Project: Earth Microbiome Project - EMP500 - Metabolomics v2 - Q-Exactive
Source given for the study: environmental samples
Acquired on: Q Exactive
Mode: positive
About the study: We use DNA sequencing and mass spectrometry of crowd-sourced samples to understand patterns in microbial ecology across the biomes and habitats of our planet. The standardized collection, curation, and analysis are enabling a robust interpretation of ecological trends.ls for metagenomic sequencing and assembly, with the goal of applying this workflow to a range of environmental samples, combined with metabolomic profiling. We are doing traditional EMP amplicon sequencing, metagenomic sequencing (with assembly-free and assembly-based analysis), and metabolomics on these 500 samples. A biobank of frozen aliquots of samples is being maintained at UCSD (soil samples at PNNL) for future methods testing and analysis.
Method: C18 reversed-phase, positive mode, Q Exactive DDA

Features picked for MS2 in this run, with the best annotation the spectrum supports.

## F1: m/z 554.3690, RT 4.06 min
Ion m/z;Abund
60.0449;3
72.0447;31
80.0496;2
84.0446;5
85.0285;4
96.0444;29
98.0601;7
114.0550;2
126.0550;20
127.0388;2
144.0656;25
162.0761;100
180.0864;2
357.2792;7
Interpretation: Likely formula C30H51NO8 ([M+H]+, ion C30H52NO8+). Class: Steroids and steroid derivatives.
Assigned peaks: 357.2792 C24H37O2+ (loss of C6H15NO6) | 162.0761 C6H12NO4+ | 144.0656 C6H10NO3+ | 126.0550 C6H8NO2+ | 98.0601 C5H8NO+ | 96.0444 C5H6NO+ | 84.0446 C4H6NO+ | 72.0447 C3H6NO+

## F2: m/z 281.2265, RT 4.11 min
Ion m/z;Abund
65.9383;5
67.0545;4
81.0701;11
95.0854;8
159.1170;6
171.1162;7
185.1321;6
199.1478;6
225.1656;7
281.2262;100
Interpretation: The ion is C21H29+.
Assigned peaks: 281.2262 C21H29+ precursor | 199.1478 C15H19+ (loss of C6H10) | 185.1321 C14H17+ (loss of C7H12) | 171.1162 C13H15+ (loss of C8H14) | 159.1170 C12H15+ (loss of C9H14) | 95.0854 C7H11+ (loss of C14H18) | 81.0701 C6H9+ | 67.0545 C5H7+

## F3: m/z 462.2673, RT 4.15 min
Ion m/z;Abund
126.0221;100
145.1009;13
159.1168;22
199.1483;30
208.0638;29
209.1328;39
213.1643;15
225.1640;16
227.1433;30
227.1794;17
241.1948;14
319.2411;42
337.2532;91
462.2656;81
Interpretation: Best ion formula, uncertain: C26H40NO4S+.
Assigned peaks: 462.2656 C26H40NO4S+ precursor | 337.2532 C24H33O+ (loss of C2H7NO3S) | 319.2411 C24H31+ (loss of C2H9NO4S) | 241.1948 C18H25+ | 227.1794 C17H23+ | 227.1433 C16H19O+ | 225.1640 C17H21+ | 213.1643 C16H21+ | 209.1328 C16H17+ | 208.0638 C7H14NO4S+ | 199.1483 C15H19+ | 159.1168 C12H15+ | 145.1009 C11H13+ | 126.0221 C2H8NO3S+

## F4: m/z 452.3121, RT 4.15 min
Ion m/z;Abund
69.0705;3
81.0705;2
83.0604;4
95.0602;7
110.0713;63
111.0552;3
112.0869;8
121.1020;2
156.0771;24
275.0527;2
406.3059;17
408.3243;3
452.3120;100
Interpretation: Likely formula C24H41N3O5 ([M+H]+, ion C24H42N3O5+).
Assigned peaks: 452.3120 C24H42N3O5+ precursor | 406.3059 C23H40N3O3+ (loss of CH2O2) | 156.0771 C6H10N3O2+ | 112.0869 C5H10N3+ | 111.0552 C5H7N2O+ | 110.0713 C5H8N3+ | 95.0602 C5H7N2+ | 83.0604 C4H7N2+ | 69.0705 C5H9+
Candidates for C24H41N3O5 [M+H]+, with the chance of each: O=C(O)CCCCCCCCCCCCCCCCC(=O)NC(Cc1cnc[nH]1)C(=O)O (in silico) (12%) | O=C(CCCCCCCC1OC1CCCCCCCCO)NC(Cc1cnc[nH]1)C(=O)O (in silico) (4%) | none of these (84%)

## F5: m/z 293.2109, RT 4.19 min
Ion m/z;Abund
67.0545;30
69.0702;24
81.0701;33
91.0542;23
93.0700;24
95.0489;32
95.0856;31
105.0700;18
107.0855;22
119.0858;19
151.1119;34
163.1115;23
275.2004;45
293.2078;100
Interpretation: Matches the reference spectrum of FA 18:3;O2: C18H30O4, ion [M+H-H2O]+.
Assigned peaks: 293.2078 C18H29O3+ precursor | 275.2004 C18H27O2+ (loss of H2O) | 163.1115 C11H15O+ (loss of C7H14O2) | 119.0858 C9H11+ (loss of C9H18O3) | 107.0855 C8H11+ (loss of C10H18O3) | 105.0700 C8H9+ (loss of C10H20O3) | 95.0856 C7H11+ (loss of C11H18O3) | 95.0489 C6H7O+ (loss of C12H22O2) | 93.0700 C7H9+ | 91.0542 C7H7+ | 81.0701 C6H9+ | 69.0702 C5H9+ | 67.0545 C5H7+

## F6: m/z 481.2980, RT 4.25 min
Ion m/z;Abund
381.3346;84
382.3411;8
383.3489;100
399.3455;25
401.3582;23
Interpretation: No confident match or formula.

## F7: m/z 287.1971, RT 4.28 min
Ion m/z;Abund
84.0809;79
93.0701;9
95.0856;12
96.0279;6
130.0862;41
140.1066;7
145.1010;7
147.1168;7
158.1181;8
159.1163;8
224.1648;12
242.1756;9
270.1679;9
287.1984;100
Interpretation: Level 3: related to the [M+H]+ ion of Lys-C8:0, CCCCCCCC(=O)NC(CCCCN)C(=O)O, with +O -H2 (+13.9793 Da). Ion C14H27N2O4+, neutral C14H26N2O4. The formula is firmer than the structure.
Assigned peaks: 287.1984 C14H27N2O4+ precursor | 242.1756 C13H24NO3+ (loss of CH3NO) | 224.1648 C13H22NO2+ (loss of CH5NO2) | 158.1181 C8H16NO2+ (loss of C6H11NO2) | 147.1168 C11H15+ (loss of C3H12N2O4) | 140.1066 C8H14NO+ (loss of C6H13NO3) | 130.0862 C6H12NO2+ (loss of C8H15NO2) | 84.0809 C5H10N+

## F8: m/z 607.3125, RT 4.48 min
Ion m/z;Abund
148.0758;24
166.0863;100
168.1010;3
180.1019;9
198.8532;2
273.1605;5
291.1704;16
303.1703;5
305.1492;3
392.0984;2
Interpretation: The ion is C33H43N4O7+. Class: Tetrapyrroles and derivatives.
Assigned peaks: 303.1703 C17H23N2O3+ | 291.1704 C16H23N2O3+ | 273.1605 C16H21N2O2+ | 180.1019 C10H14NO2+ | 166.0863 C9H12NO2+ | 148.0758 C9H10NO+

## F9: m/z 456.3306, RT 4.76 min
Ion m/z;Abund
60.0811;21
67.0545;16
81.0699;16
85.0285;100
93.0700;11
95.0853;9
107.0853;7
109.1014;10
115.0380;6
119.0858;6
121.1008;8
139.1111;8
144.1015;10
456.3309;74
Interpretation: acylcarnitine; CAR 18:2;O2; C25H45NO6; [M+H]+. Only the carbons, unsaturation and extra oxygens of the chain are known.
Assigned peaks: 456.3309 C25H46NO6+ precursor | 144.1015 C7H14NO2+ | 139.1111 C9H15O+ | 119.0858 C9H11+ | 115.0380 C5H7O3+ | 109.1014 C8H13+ | 107.0853 C8H11+ | 95.0853 C7H11+ | 93.0700 C7H9+ | 85.0285 C4H5O2+ | 81.0699 C6H9+ | 67.0545 C5H7+ | 60.0811 C3H10N+

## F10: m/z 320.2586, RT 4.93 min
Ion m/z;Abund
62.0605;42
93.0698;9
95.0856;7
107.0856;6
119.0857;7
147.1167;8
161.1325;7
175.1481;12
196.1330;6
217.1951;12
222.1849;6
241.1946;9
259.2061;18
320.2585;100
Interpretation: Fragments are those of a N-acylethanolamine. Mass fits NAE 18:4, C20H33NO2, as [M+H]+.
Assigned peaks: 320.2585 C20H34NO2+ precursor | 259.2061 C18H27O+ (loss of C2H7NO) | 241.1946 C18H25+ (loss of C2H9NO2) | 222.1849 C14H24NO+ (loss of C6H10O) | 217.1951 C16H25+ (loss of C4H9NO2) | 196.1330 C11H18NO2+ (loss of C9H16) | 175.1481 C13H19+ (loss of C7H15NO2) | 161.1325 C12H17+ (loss of C8H17NO2) | 147.1167 C11H15+ (loss of C9H19NO2) | 119.0857 C9H11+ | 107.0856 C8H11+ | 95.0856 C7H11+ | 93.0698 C7H9+ | 62.0605 C2H8NO+

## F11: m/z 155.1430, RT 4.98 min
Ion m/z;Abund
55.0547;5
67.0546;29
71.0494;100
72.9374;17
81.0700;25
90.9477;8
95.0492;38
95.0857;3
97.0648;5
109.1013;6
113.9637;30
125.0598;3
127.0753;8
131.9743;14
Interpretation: Likely formula C10H18O ([M+H]+, ion C10H19O+).
Assigned peaks: 109.1013 C8H13+ (loss of C2H6O) | 97.0648 C6H9O+ (loss of C4H10) | 81.0700 C6H9+ (loss of C4H10O) | 71.0494 C4H7O+ (loss of C6H12) | 67.0546 C5H7+ (loss of C5H12O) | 55.0547 C4H7+ (loss of C6H12O)
Candidates for C10H18O [M+H]+, with the chance of each: dec-3-en-2-one, CCCCCCC=CC(C)=O (36%) | dec-2-enal, CCCCCCCC=CC=O (8%) | Linalool, C=CC(C)(O)CCC=C(C)C (8%) | none of these (48%)

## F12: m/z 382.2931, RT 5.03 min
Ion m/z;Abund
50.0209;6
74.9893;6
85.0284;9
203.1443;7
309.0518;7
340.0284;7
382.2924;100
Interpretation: Unknown.

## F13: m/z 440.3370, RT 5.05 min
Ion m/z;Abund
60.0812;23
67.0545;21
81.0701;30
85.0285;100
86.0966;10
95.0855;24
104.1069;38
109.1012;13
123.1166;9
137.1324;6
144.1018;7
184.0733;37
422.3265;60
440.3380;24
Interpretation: Level 3: CAR 18:2;O | C25H45NO5 | [M+H]+.
Assigned peaks: 440.3380 C25H46NO5+ precursor | 422.3265 C25H44NO4+ (loss of H2O) | 184.0733 C9H12O4+• | 144.1018 C7H14NO2+ | 137.1324 C10H17+ | 123.1166 C9H15+ | 109.1012 C8H13+ | 104.1069 C5H14NO+ | 95.0855 C7H11+ | 86.0966 C5H12N+ | 85.0285 C4H5O2+ | 81.0701 C6H9+ | 67.0545 C5H7+ | 60.0812 C3H10N+

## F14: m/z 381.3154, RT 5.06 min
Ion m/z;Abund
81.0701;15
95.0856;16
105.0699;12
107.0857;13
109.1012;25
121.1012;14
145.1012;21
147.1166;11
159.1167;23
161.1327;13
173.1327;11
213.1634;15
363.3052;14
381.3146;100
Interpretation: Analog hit: 24-oxocholesterol (LMST01010133) | CC(C)C(=O)CCC(C)C1CCC2C3CC=C4CC(O)CCC4(C)C3CCC12C | [M+H-H2O]+ | delta -2.0157 | -H2. Ion formula C27H41O+. Treat the relationship as a lead only.
Assigned peaks: 381.3146 C27H41O+ precursor | 363.3052 C27H39+ (loss of H2O) | 213.1634 C16H21+ (loss of C11H20O) | 173.1327 C13H17+ | 161.1327 C12H17+ | 159.1167 C12H15+ | 147.1166 C11H15+ | 145.1012 C11H13+ | 109.1012 C8H13+ | 107.0857 C8H11+ | 105.0699 C8H9+ | 95.0856 C7H11+ | 81.0701 C6H9+

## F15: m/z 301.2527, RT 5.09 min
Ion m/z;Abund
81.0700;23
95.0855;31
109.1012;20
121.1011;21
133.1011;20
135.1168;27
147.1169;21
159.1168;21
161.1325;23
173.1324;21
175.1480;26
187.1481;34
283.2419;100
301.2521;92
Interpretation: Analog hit: 25-Hydroxycholesterol | CC(CCCC(C)(C)O)C1CCC2C3CC=C4CC(O)CCC4(C)C3CCC12C | [M+H-H2O]+ | delta -84.0939 | -C6H12. Ion formula C21H33O+. The formula is firmer than the structure.
Assigned peaks: 301.2521 C21H33O+ precursor | 283.2419 C21H31+ (loss of H2O) | 187.1481 C14H19+ (loss of C7H14O) | 175.1480 C13H19+ (loss of C8H14O) | 173.1324 C13H17+ (loss of C8H16O) | 161.1325 C12H17+ (loss of C9H16O) | 159.1168 C12H15+ (loss of C9H18O) | 147.1169 C11H15+ (loss of C10H18O) | 135.1168 C10H15+ (loss of C11H18O) | 133.1011 C10H13+ (loss of C11H20O) | 109.1012 C8H13+ (loss of C13H20O) | 95.0855 C7H11+ | 81.0700 C6H9+

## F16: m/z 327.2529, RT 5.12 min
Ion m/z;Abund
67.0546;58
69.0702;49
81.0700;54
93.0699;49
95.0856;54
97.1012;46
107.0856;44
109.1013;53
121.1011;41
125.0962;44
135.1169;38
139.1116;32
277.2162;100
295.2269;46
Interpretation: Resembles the [M+H-H2O]+ spectrum of FA 18:1;O methyl ester (m/z 295.2632); the precursor differs by +O2. That gives C19H35O4+. Suggests two more oxygens. The scaffold is a hypothesis.
Assigned peaks: 295.2269 C18H31O3+ (loss of CH4O) | 277.2162 C18H29O2+ (loss of CH6O2) | 139.1116 C9H15O+ (loss of C10H20O3) | 135.1169 C10H15+ (loss of C9H20O4) | 125.0962 C8H13O+ | 109.1013 C8H13+ | 107.0856 C8H11+ | 97.1012 C7H13+ | 95.0856 C7H11+ | 93.0699 C7H9+ | 81.0700 C6H9+ | 69.0702 C5H9+ | 67.0546 C5H7+

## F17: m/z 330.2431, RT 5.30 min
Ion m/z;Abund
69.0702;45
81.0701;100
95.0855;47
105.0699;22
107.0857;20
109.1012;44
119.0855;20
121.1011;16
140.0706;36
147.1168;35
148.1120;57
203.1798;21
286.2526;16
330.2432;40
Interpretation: The ion is C21H32NO2+.
Assigned peaks: 330.2432 C21H32NO2+ precursor | 286.2526 C20H32N+ (loss of CO2) | 203.1798 C15H23+ (loss of C6H9NO2) | 148.1120 C10H14N+ (loss of C11H18O2) | 147.1168 C11H15+ (loss of C10H17NO2) | 140.0706 C7H10NO2+ (loss of C14H22) | 119.0855 C9H11+ | 109.1012 C8H13+ | 107.0857 C8H11+ | 105.0699 C8H9+ | 95.0855 C7H11+ | 81.0701 C6H9+ | 69.0702 C5H9+

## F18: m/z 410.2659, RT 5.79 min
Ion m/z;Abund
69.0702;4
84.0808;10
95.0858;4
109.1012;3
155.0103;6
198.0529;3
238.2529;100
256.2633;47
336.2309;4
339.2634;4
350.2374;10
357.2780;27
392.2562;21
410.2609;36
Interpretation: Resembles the [M+H]+ spectrum of LPE O-16:1 (m/z 438.2979); the precursor differs by -C2H4. That gives C19H40NO6P ([M+H]+). Probably C2H4 fewer (chain two carbons shorter); the site is not known. The formula is firmer than the structure.
Assigned peaks: 392.2562 C19H39NO5P+ (loss of H2O) | 336.2309 C16H35NO4P+ (loss of C3H6O2) | 256.2633 C16H34NO+ (loss of C3H7O5P) | 238.2529 C16H32N+ (loss of C3H9O6P) | 198.0529 C5H13NO5P+ | 155.0103 C3H8O5P+ | 95.0858 C7H11+ | 84.0808 C5H10N+ | 69.0702 C5H9+

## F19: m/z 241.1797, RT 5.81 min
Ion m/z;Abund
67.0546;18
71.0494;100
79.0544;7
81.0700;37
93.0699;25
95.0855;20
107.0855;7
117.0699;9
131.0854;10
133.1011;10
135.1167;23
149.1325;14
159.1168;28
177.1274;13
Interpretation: Likely formula C14H24O3 ([M+H]+, ion C14H25O3+).
Assigned peaks: 177.1274 C12H17O+ (loss of C2H8O2) | 159.1168 C12H15+ (loss of C2H10O3) | 149.1325 C11H17+ (loss of C3H8O3) | 135.1167 C10H15+ (loss of C4H10O3) | 131.0854 C10H11+ (loss of C4H14O3) | 117.0699 C9H9+ (loss of C5H16O3) | 107.0855 C8H11+ (loss of C6H14O3) | 95.0855 C7H11+ (loss of C7H14O3) | 93.0699 C7H9+ (loss of C7H16O3) | 81.0700 C6H9+ (loss of C8H16O3) | 79.0544 C6H7+ (loss of C8H18O3) | 71.0494 C4H7O+ (loss of C10H18O2) | 67.0546 C5H7+ (loss of C9H18O3)
Candidates for C14H24O3 [M+H]+, with the chance of each: methyl 12-methoxydodeca-9,11-dienoate, COC=CC=CCCCCCCCC(=O)OC (21%) | none of these (79%)

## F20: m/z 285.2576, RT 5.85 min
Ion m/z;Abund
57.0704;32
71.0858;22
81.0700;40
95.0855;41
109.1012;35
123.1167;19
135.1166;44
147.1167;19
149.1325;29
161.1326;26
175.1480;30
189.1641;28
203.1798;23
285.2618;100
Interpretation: Not annotated.

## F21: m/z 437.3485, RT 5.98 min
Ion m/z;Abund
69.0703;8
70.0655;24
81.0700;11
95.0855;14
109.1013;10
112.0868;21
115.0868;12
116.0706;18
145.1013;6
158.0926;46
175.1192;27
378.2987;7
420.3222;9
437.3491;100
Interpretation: Likely formula C24H44N4O3 ([M+H]+, ion C24H45N4O3+). Class: Carboxylic acids and derivatives.
Assigned peaks: 437.3491 C24H45N4O3+ precursor | 420.3222 C24H42N3O3+ (loss of NH3) | 378.2987 C21H38N4O2+• | 175.1192 C6H15N4O2+ | 158.0926 C6H12N3O2+ | 145.1013 C11H13+ | 116.0706 C5H10NO2+ | 115.0868 C5H11N2O+ | 112.0868 C5H10N3+ | 109.1013 C8H13+ | 95.0855 C7H11+ | 81.0700 C6H9+ | 70.0655 C4H8N+ | 69.0703 C5H9+

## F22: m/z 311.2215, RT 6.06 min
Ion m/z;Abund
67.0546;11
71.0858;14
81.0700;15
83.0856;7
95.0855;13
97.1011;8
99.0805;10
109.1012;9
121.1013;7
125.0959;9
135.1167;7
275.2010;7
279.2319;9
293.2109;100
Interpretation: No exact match. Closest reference: FA 18:1;O2 ([M+H-H2O]+ 297.2424), shifted by +13.9793 (+O -H2). Ion formula C18H31O4+. Suggests CH2 oxidized to a carbonyl. The formula is firmer than the structure.
Assigned peaks: 293.2109 C18H29O3+ (loss of H2O) | 275.2010 C18H27O2+ (loss of 2 H2O) | 135.1167 C10H15+ (loss of C8H16O4) | 109.1012 C8H13+ | 99.0805 C6H11O+ | 97.1011 C7H13+ | 95.0855 C7H11+ | 83.0856 C6H11+ | 81.0700 C6H9+ | 71.0858 C5H11+ | 67.0546 C5H7+

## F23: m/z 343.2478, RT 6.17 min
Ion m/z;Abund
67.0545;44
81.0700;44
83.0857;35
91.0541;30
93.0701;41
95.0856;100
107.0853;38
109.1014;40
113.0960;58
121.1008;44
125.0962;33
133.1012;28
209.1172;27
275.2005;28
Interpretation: The ion is C19H35O5+.
Assigned peaks: 275.2005 C18H27O2+ (loss of CH8O3) | 133.1012 C10H13+ | 125.0962 C8H13O+ | 113.0960 C7H13O+ | 109.1014 C8H13+ | 107.0853 C8H11+ | 95.0856 C7H11+ | 93.0701 C7H9+ | 91.0541 C7H7+ | 83.0857 C6H11+ | 81.0700 C6H9+ | 67.0545 C5H7+

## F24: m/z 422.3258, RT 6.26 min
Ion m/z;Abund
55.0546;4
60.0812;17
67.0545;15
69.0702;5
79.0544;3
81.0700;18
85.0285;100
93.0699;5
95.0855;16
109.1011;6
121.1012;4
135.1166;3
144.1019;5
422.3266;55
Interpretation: The ion is C25H44NO4+.
Assigned peaks: 422.3266 C25H44NO4+ precursor | 144.1019 C7H14NO2+ | 109.1011 C8H13+ | 95.0855 C7H11+ | 93.0699 C7H9+ | 85.0285 C4H5O2+ | 81.0700 C6H9+ | 69.0702 C5H9+ | 67.0545 C5H7+ | 60.0812 C3H10N+ | 55.0546 C4H7+

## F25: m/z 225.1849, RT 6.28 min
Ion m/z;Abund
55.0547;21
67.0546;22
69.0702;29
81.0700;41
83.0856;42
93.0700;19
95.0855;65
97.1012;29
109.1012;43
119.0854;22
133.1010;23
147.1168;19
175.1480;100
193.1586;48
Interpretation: The ion is C14H25O2+. Class: Fatty Acyls.
Assigned peaks: 193.1586 C13H21O+ (loss of CH4O) | 175.1480 C13H19+ (loss of CH6O2) | 147.1168 C11H15+ (loss of C3H10O2) | 119.0854 C9H11+ (loss of C5H14O2) | 109.1012 C8H13+ (loss of C6H12O2) | 97.1012 C7H13+ (loss of C7H12O2) | 95.0855 C7H11+ (loss of C7H14O2) | 93.0700 C7H9+ (loss of C7H16O2) | 83.0856 C6H11+ (loss of C8H14O2) | 81.0700 C6H9+ (loss of C8H16O2) | 69.0702 C5H9+ (loss of C9H16O2) | 67.0546 C5H7+ (loss of C9H18O2) | 55.0547 C4H7+ (loss of C10H18O2)

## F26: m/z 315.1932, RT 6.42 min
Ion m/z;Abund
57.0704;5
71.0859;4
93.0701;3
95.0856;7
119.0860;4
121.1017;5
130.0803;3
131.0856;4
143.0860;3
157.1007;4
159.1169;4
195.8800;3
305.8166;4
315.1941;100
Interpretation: The ion is C18H28NaO3+. This ion alone may not settle the call.
Assigned peaks: 315.1941 C18H28NaO3+ precursor | 159.1169 C12H15+ (loss of C6H13NaO3) | 157.1007 C12H13+ (loss of C6H15NaO3) | 143.0860 C11H11+ (loss of C7H17NaO3) | 131.0856 C10H11+ (loss of C8H17NaO3) | 119.0860 C9H11+ (loss of C9H17NaO3) | 95.0856 C7H11+ | 93.0701 C7H9+ | 71.0859 C5H11+ | 57.0704 C4H9+

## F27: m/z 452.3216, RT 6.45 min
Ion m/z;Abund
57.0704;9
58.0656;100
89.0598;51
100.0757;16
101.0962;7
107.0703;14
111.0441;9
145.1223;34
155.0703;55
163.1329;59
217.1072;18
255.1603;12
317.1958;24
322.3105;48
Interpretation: The ion is C22H46NO8+.
Assigned peaks: 322.3105 C21H40NO+ (loss of CH6O7) | 217.1072 C10H17O5+ | 163.1329 C8H19O3+ | 155.0703 C8H11O3+ | 145.1223 C8H17O2+ | 111.0441 C6H7O2+ | 107.0703 C4H11O3+ | 101.0962 C6H13O+ | 89.0598 C4H9O2+ | 57.0704 C4H9+

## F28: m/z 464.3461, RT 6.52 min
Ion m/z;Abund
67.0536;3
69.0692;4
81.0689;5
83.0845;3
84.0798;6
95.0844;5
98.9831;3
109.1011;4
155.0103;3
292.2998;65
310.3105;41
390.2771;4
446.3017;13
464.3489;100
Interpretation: Unknown.

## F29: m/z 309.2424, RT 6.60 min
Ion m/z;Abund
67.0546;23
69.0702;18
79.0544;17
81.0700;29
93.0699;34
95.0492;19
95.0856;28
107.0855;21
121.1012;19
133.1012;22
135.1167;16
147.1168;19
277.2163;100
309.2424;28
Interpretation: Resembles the [M+H]+ spectrum of FA 18:3;O (m/z 295.2268); the precursor differs by +CH2. So [M+H]+ of C19H32O3. Suggests one more CH2 (methylated form or homolog). The scaffold is a hypothesis.
Assigned peaks: 309.2424 C19H33O3+ precursor | 277.2163 C18H29O2+ (loss of CH4O) | 147.1168 C11H15+ (loss of C8H18O3) | 135.1167 C10H15+ (loss of C9H18O3) | 133.1012 C10H13+ (loss of C9H20O3) | 107.0855 C8H11+ | 95.0856 C7H11+ | 95.0492 C6H7O+ | 93.0699 C7H9+ | 81.0700 C6H9+ | 79.0544 C6H7+ | 69.0702 C5H9+ | 67.0546 C5H7+

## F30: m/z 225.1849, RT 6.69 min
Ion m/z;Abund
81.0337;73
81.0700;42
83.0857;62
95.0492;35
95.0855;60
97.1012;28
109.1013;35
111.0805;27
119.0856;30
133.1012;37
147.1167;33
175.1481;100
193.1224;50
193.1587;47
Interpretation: The ion is C14H25O2+. Class: Fatty Acyls.
Assigned peaks: 193.1587 C13H21O+ (loss of CH4O) | 175.1481 C13H19+ (loss of CH6O2) | 147.1167 C11H15+ (loss of C3H10O2) | 119.0856 C9H11+ (loss of C5H14O2) | 111.0805 C7H11O+ (loss of C7H14O) | 109.1013 C8H13+ (loss of C6H12O2) | 97.1012 C7H13+ (loss of C7H12O2) | 95.0855 C7H11+ (loss of C7H14O2) | 95.0492 C6H7O+ (loss of C8H18O) | 83.0857 C6H11+ (loss of C8H14O2) | 81.0700 C6H9+ (loss of C8H16O2) | 81.0337 C5H5O+ (loss of C9H20O)

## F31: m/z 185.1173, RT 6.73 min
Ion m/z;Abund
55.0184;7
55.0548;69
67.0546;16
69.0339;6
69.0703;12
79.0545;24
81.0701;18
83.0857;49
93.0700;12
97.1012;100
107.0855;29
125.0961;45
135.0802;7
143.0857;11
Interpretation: The ion is C10H17O3+.
Assigned peaks: 135.0802 C9H11O+ (loss of CH6O2) | 125.0961 C8H13O+ (loss of C2H4O2) | 107.0855 C8H11+ (loss of C2H6O3) | 97.1012 C7H13+ (loss of C3H4O3) | 93.0700 C7H9+ (loss of C3H8O3) | 83.0857 C6H11+ (loss of C4H6O3) | 81.0701 C6H9+ (loss of C4H8O3) | 79.0545 C6H7+ (loss of C4H10O3) | 69.0703 C5H9+ (loss of C5H8O3) | 69.0339 C4H5O+ (loss of C6H12O2) | 67.0546 C5H7+ (loss of C5H10O3) | 55.0548 C4H7+ (loss of C6H10O3) | 55.0184 C3H3O+ (loss of C7H14O2)

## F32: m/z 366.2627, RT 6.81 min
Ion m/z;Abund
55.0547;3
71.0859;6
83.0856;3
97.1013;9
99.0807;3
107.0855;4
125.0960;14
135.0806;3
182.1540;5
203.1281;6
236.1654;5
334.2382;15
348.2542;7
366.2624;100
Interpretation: The ion is C21H36NO4+.
Assigned peaks: 366.2624 C21H36NO4+ precursor | 348.2542 C21H34NO3+ (loss of H2O) | 334.2382 C20H32NO3+ (loss of CH4O) | 236.1654 C14H22NO2+ (loss of C7H14O2) | 203.1281 C10H19O4+ (loss of C11H17N) | 182.1540 C11H20NO+ (loss of C10H16O3) | 135.0806 C9H11O+ | 125.0960 C8H13O+ | 107.0855 C8H11+ | 99.0807 C6H11O+ | 97.1013 C7H13+ | 83.0856 C6H11+ | 71.0859 C5H11+ | 55.0547 C4H7+

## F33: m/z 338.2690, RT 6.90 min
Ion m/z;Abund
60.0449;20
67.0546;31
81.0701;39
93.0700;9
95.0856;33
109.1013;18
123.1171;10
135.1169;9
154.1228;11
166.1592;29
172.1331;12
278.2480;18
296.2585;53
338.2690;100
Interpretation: The ion is C20H36NO3+.
Assigned peaks: 338.2690 C20H36NO3+ precursor | 296.2585 C18H34NO2+ (loss of C2H2O) | 278.2480 C18H32NO+ (loss of C2H4O2) | 172.1331 C9H18NO2+ (loss of C11H18O) | 166.1592 C11H20N+ (loss of C9H16O3) | 154.1228 C9H16NO+ (loss of C11H20O2) | 135.1169 C10H15+ | 123.1171 C9H15+ | 109.1013 C8H13+ | 95.0856 C7H11+ | 93.0700 C7H9+ | 81.0701 C6H9+ | 67.0546 C5H7+ | 60.0449 C2H6NO+
